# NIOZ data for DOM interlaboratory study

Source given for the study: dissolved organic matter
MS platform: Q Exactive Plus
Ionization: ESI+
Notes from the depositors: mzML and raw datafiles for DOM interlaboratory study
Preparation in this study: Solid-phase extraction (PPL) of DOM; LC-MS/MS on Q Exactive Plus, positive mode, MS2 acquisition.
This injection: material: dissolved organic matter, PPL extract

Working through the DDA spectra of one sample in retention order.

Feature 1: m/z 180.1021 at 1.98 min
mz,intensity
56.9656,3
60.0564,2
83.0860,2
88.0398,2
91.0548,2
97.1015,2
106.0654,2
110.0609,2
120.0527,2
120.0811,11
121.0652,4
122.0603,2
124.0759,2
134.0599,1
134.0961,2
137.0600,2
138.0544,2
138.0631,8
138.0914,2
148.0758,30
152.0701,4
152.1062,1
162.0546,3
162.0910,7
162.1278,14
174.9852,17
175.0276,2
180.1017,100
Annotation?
Ion formula C10H14NO2+; adduct and structure open.

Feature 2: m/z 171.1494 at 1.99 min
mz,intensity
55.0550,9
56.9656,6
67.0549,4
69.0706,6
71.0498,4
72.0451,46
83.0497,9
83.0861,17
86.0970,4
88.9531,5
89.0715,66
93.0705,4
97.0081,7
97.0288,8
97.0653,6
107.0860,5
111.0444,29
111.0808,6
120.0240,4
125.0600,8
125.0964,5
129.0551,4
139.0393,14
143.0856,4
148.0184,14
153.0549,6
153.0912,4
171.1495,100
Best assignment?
Ion C9H19N2O+, likely [M+H]+ of C9H18N2O; structure open.

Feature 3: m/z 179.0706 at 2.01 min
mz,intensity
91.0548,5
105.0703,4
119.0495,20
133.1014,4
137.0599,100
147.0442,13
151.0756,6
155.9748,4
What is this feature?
Ion formula C10H11O3+; adduct and structure open.

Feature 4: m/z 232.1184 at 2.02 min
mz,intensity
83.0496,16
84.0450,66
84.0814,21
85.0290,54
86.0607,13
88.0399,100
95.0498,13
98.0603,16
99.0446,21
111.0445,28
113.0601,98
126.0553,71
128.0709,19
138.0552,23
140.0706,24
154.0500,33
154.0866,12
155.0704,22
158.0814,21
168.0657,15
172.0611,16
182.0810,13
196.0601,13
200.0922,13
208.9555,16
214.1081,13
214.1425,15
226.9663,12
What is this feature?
Ion C10H18NO5+, likely [M+H]+ of C10H17NO5; structure open.

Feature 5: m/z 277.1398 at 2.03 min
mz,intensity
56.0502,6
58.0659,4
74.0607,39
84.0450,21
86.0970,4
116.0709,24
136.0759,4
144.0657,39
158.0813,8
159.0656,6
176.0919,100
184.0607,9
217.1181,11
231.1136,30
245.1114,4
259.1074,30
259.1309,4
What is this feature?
Ion C11H21N2O6+, likely [M+H]+ of C11H20N2O6; structure open. Class: Carboxylic acids and derivatives.
Possible structures for C11H20N2O6 [M+H]+ (probability): 13% COC(=O)CCC(NC(=O)C(N)C(C)O)C(=O)OC (in silico); 87% something else

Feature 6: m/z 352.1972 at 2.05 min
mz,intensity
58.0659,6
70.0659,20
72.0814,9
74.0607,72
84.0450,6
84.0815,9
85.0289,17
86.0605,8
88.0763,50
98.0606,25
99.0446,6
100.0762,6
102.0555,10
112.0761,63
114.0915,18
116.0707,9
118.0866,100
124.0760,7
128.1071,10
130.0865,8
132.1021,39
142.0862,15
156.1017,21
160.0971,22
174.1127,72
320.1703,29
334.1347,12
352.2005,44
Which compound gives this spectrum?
Ion C15H30NO8+, likely [M+H]+ of C15H29NO8; structure open.

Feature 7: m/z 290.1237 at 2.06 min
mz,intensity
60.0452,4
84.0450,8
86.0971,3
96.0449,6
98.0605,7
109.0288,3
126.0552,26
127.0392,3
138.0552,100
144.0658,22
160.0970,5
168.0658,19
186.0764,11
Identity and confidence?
Ion formula C12H20NO7+; adduct and structure open. Class: Organooxygen compounds.

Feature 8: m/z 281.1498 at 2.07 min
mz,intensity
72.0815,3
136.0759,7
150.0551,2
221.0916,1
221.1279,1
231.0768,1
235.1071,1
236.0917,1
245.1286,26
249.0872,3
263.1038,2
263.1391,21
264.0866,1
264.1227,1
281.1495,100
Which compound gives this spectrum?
Ion formula C14H21N2O4+; adduct and structure open.
